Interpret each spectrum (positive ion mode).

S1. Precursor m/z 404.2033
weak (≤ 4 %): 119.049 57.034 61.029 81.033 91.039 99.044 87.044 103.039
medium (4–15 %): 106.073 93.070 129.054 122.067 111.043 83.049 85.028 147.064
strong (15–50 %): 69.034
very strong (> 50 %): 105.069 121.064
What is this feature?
C22H30NO6+; most likely C22H26O6 as [M+NH4]+. No structure assigned. Elutes at 14.3 min.
Peak assignments: 69.034 = C4H5O+; 83.049 = C5H7O+; 85.028 = C4H5O2+; 93.070 = C7H9+; 105.069 = C8H9+; 111.043 = C6H7O2+; 121.064 = C8H9O+; 129.054 = C6H9O3+; 147.064 = C6H11O4+
Candidates for C22H26O6 [M+NH4]+, with the chance of each: Cc1ccc(C2OC3COC(c4ccc(C)cc4)OC3C(C(O)CO)O2)cc1: 0.47; Cc1ccc(C2OCC(C(O)C(O)C3COC(c4ccc(C)cc4)O3)O2)cc1: 0.09; Cc1ccccc1C1OC2COC(c3ccccc3C)OC2C(C(O)CO)O1: 0.04; Cc1ccc(C2OCC(C3OC(c4ccc(C)cc4)OC3C(O)CO)O2)cc1: 0.03; none of these: 0.37

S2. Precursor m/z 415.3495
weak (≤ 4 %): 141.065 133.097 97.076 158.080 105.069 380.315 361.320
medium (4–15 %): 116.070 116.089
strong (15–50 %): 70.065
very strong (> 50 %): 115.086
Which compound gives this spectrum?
C23H47N2O4+; most likely C23H46N2O4 as [M+H]+. No structure assigned. Class: Carboxylic acids and derivatives. Elutes at 14.4 min.
Peak assignments: 70.065 = C4H8N+; 115.086 = C5H11N2O+; 116.070 = C5H10NO2+
Candidates for C23H46N2O4 [M+H]+, with the chance of each: 3-hydroxyoctadecanoyl ornithine, CCCCCCCCCCCCCCCC(O)CC(=O)NC(CCCN)C(=O)O: 0.19; none of these: 0.81

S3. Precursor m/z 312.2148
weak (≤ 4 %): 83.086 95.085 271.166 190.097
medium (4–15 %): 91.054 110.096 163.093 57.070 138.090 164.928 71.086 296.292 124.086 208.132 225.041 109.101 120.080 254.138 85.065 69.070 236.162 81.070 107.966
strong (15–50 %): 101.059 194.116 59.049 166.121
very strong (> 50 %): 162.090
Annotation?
Composition C17H30NO4+; not identified further. Elutes at 14.5 min.
Peak assignments: 57.070 = C4H9+; 59.049 = C3H7O+; 69.070 = C5H9+; 71.086 = C5H11+; 81.070 = C6H9+; 85.065 = C5H9O+; 91.054 = C7H7+; 101.059 = C5H9O2+; 109.101 = C8H13+; 110.096 = C7H12N+; 120.080 = C8H10N+; 138.090 = C8H12NO+; 162.090 = C10H12NO+; 166.121 = C10H16NO+; 194.116 = C11H16NO2+; 208.132 = C12H18NO2+; 254.138 = C13H20NO4+ loss of C4H10

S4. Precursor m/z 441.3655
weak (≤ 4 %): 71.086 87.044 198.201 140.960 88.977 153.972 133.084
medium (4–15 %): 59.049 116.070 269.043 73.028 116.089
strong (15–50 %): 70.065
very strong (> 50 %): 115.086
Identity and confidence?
C25H49N2O4+; most likely C25H48N2O4 as [M+H]+. No structure assigned. Class: Carboxylic acids and derivatives. Elutes at 14.6 min.
Peak assignments: 59.049 = C3H7O+; 70.065 = C4H8N+; 73.028 = C3H5O2+; 115.086 = C5H11N2O+; 116.070 = C5H10NO2+

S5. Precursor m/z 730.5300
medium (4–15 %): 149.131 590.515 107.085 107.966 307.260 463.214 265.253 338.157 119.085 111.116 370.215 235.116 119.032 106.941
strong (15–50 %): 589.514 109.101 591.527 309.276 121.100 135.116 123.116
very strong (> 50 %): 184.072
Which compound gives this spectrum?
Level 4: C40H77NO8P+. Elutes at 14.7 min.
Peak assignments: 107.085 = C8H11+; 109.101 = C8H13+; 111.116 = C8H15+; 119.032 = C4H7O4+; 119.085 = C9H11+; 121.100 = C9H13+; 123.116 = C9H15+; 135.116 = C10H15+; 149.131 = C11H17+; 184.072 = C5H15NO4P+; 309.276 = C20H37O2+; 589.514 = C38H69O4+

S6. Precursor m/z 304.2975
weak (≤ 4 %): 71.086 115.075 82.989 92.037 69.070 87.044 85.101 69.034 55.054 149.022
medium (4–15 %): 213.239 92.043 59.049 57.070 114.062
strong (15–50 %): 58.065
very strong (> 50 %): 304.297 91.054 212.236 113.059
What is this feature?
[M]+ of C21H38N: Benzododecinium, CCCCCCCCCCCC[N+](C)(C)Cc1ccccc1, or an isomer much like it. Class: Benzene and substituted derivatives. Elutes at 14.7 min.
Peak assignments: 57.070 = C4H9+; 58.065 = C3H8N+; 71.086 = C5H11+; 91.054 = C7H7+; 212.236 = C14H30N+ loss of C7H8; 304.297 = precursor
Candidates for C21H38N [M]+, with the chance of each: Benzododecinium, CCCCCCCCCCCC[N+](C)(C)Cc1ccccc1: 0.95; none of these: 0.05

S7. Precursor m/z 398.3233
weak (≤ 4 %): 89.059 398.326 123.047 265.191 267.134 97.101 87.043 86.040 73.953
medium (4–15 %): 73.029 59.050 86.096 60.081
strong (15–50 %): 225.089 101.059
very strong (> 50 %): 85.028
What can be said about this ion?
Composition C23H44NO4+; not identified further. Class: Fatty Acyls. Elutes at 14.7 min.
Peak assignments: 59.050 = C3H7O+; 60.081 = C3H10N+; 73.029 = C3H5O2+; 85.028 = C4H5O2+; 86.096 = C5H12N+; 101.059 = C5H9O2+; 398.326 = precursor

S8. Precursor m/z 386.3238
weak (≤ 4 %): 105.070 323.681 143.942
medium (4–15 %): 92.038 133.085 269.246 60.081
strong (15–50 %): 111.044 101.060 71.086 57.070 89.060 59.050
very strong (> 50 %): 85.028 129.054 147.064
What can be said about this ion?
Composition C22H44NO4+; not identified further. Class: Fatty Acyls. Elutes at 14.9 min.
Peak assignments: 57.070 = C4H9+; 59.050 = C3H7O+; 71.086 = C5H11+; 85.028 = C4H5O2+; 101.060 = C5H9O2+; 111.044 = C6H7O2+; 129.054 = C6H9O3+; 147.064 = C6H11O4+; 269.246 = C17H33O2+

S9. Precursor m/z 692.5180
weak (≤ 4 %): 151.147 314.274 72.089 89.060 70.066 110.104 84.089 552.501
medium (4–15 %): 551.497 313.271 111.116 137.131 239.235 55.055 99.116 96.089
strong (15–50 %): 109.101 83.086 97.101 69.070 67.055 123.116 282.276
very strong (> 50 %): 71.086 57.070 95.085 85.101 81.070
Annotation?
Composition C37H75NO8P+; not identified further. Class: Glycerophospholipids. Elutes at 15.0 min.
Peak assignments: 55.055 = C4H7+; 57.070 = C4H9+; 67.055 = C5H7+; 69.070 = C5H9+; 71.086 = C5H11+; 81.070 = C6H9+; 83.086 = C6H11+; 85.101 = C6H13+; 95.085 = C7H11+; 97.101 = C7H13+; 99.116 = C7H15+; 109.101 = C8H13+; 111.116 = C8H15+; 123.116 = C9H15+; 137.131 = C10H17+; 239.235 = C16H31O+; 313.271 = C19H37O3+

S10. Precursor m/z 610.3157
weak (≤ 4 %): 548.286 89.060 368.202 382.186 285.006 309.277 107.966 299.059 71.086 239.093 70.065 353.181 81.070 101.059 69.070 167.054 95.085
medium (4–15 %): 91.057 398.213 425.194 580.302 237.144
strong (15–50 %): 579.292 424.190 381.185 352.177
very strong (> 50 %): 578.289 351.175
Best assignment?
C29H49NNaO11+; most likely C29H49NO11 as [M+Na]+. No structure assigned. Class: Pyranodioxins. Elutes at 15.0 min.
Peak assignments: 351.175 = C17H28NaO6+; 398.213 = C18H33NNaO7+; 424.190 = C19H31NNaO8+; 578.289 = C28H45NNaO10+ loss of CH4O
Candidates for C29H49NO11 [M+Na]+, with the chance of each: C=C1CC(OC)(C(O)C(=O)NC2OCOC3C2OC(CC(O)CCCCCC(=O)O)C(C)(C)C3OC)OC(C)C1C (in silico): 0.12; C=C1CC(OC)(C(O)C(=O)NC2OCOC3C2OC(CC(O)CCCCC(=O)OC)C(C)(C)C3OC)OC(C)C1C (in silico): 0.05; none of these: 0.83

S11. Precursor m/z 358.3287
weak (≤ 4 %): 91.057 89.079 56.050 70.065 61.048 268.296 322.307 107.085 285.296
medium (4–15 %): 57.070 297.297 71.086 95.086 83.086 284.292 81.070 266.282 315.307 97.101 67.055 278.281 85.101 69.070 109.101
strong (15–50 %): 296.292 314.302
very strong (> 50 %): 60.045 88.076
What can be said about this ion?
Composition C21H44NO3+; not identified further. Elutes at 15.1 min.
Peak assignments: 57.070 = C4H9+; 60.045 = C2H6NO+; 67.055 = C5H7+; 69.070 = C5H9+; 71.086 = C5H11+; 81.070 = C6H9+; 83.086 = C6H11+; 85.101 = C6H13+; 88.076 = C4H10NO+; 95.086 = C7H11+; 97.101 = C7H13+; 109.101 = C8H13+; 266.282 = C18H36N+ loss of C3H8O3

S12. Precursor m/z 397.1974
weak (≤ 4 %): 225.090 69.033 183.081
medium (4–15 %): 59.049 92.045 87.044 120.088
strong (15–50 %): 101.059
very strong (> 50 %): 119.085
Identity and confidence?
Composition C24H29O5+; not identified further. Elutes at 15.2 min.
Peak assignments: 59.049 = C3H7O+; 87.044 = C4H7O2+; 101.059 = C5H9O2+; 119.085 = C9H11+
Candidates for C24H30O6 [M+H-H2O]+, with the chance of each: Dimethyldibenzylidene sorbitol, Cc1ccc(C2OC3COC(c4ccc(C)c(C)c4)OC3C(C(O)CO)O2)cc1C: 0.21; Cc1ccc(C)c(C2OC3COC(c4cc(C)ccc4C)OC3C(C(O)CO)O2)c1: 0.07; none of these: 0.72

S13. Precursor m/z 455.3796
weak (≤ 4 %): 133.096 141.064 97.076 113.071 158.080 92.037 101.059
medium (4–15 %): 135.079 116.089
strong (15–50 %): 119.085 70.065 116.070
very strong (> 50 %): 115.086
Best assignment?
Composition C26H51N2O4+; not identified further. Elutes at 15.2 min.
Peak assignments: 70.065 = C4H8N+; 115.086 = C5H11N2O+; 116.070 = C5H10NO2+; 119.085 = C9H11+; 135.079 = C9H11O+

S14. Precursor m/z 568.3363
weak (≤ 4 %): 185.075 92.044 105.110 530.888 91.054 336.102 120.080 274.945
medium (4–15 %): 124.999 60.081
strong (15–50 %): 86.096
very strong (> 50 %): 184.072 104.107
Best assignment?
[M+H]+ of LPC 22:6, C30H50NO7P (rule-based lipid annotation). Elutes at 15.7 min.
Peak assignments: 60.081 = C3H10N+; 86.096 = C5H12N+; 104.107 = C5H14NO+; 124.999 = C2H6O4P+; 184.072 = C5H15NO4P+

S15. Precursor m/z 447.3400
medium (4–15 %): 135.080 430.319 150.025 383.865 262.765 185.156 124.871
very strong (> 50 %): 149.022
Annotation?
No confident match or formula. Elutes at 15.7 min.

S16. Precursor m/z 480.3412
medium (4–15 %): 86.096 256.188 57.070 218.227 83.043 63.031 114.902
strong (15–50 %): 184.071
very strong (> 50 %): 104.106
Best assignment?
Composition C24H51NO6P+; not identified further. Class: Glycerophospholipids. Elutes at 15.8 min.
Peak assignments: 57.070 = C4H9+; 86.096 = C5H12N+; 104.106 = C5H14NO+

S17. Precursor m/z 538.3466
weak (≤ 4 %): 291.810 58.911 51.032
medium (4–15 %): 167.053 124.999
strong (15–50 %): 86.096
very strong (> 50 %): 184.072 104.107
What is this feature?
[M+H]+ of LPC 18:1;O, C26H52NO8P. Elutes at 15.8 min.
Peak assignments: 86.096 = C5H12N+; 104.107 = C5H14NO+; 124.999 = C2H6O4P+; 184.072 = C5H15NO4P+

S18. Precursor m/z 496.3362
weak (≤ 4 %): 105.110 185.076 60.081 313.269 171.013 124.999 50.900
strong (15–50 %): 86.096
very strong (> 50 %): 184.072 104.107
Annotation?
Level 3: LPC 16:0 | C24H50NO7P | [M+H]+. Elutes at 16.1 min.
Peak assignments: 86.096 = C5H12N+; 104.107 = C5H14NO+; 184.072 = C5H15NO4P+

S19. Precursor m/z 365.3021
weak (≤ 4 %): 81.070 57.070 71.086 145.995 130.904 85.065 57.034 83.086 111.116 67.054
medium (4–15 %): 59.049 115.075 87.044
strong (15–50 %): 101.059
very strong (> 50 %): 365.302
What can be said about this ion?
The ion is best explained as C23H41O3+. Elutes at 16.2 min.
Peak assignments: 57.070 = C4H9+; 59.049 = C3H7O+; 71.086 = C5H11+; 81.070 = C6H9+; 87.044 = C4H7O2+; 101.059 = C5H9O2+; 115.075 = C6H11O2+; 365.302 = precursor

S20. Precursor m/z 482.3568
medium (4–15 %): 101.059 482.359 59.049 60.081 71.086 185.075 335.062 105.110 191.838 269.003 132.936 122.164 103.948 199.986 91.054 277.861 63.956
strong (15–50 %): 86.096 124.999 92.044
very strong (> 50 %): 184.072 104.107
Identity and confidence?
Level 3: C24H52NO6P | [M+H]+ | LPC O-16:0 or isomer. Compound class: ether lysophosphatidylcholine. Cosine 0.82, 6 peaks. Elutes at 16.2 min.
Peak assignments: 60.081 = C3H10N+; 71.086 = C5H11+; 86.096 = C5H12N+; 104.107 = C5H14NO+; 124.999 = C2H6O4P+; 184.072 = C5H15NO4P+; 482.359 = precursor

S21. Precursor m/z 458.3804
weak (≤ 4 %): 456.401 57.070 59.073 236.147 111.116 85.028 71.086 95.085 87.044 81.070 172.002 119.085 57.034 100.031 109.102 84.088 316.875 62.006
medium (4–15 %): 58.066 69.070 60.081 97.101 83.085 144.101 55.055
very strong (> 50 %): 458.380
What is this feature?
Composition C26H52NO5+; not identified further. Elutes at 17.0 min.
Peak assignments: 55.055 = C4H7+; 57.034 = C3H5O+; 57.070 = C4H9+; 58.066 = C3H8N+; 60.081 = C3H10N+; 69.070 = C5H9+; 71.086 = C5H11+; 81.070 = C6H9+; 83.085 = C6H11+; 85.028 = C4H5O2+; 87.044 = C4H7O2+; 95.085 = C7H11+; 97.101 = C7H13+; 109.102 = C8H13+; 111.116 = C8H15+; 119.085 = C9H11+; 144.101 = C7H14NO2+; 458.380 = precursor

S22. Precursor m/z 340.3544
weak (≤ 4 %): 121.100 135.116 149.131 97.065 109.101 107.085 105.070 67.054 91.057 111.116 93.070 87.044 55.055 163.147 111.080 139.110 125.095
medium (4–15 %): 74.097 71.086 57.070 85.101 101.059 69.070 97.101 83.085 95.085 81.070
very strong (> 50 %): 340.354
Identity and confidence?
Composition C22H46NO+; not identified further. Elutes at 17.2 min.
Peak assignments: 55.055 = C4H7+; 57.070 = C4H9+; 67.054 = C5H7+; 69.070 = C5H9+; 71.086 = C5H11+; 74.097 = C4H12N+; 81.070 = C6H9+; 83.085 = C6H11+; 85.101 = C6H13+; 93.070 = C7H9+; 95.085 = C7H11+; 97.065 = C6H9O+; 97.101 = C7H13+; 107.085 = C8H11+; 109.101 = C8H13+; 111.080 = C7H11O+; 111.116 = C8H15+; 121.100 = C9H13+; 125.095 = C8H13O+; 135.116 = C10H15+; 139.110 = C9H15O+; 149.131 = C11H17+; 163.147 = C12H19+; 340.354 = precursor

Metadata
Sample origin: Theonella swinhoei
MS platform: Q Exactive
Strain: yellow chemotype
Material: whole sponge extract
Dataset: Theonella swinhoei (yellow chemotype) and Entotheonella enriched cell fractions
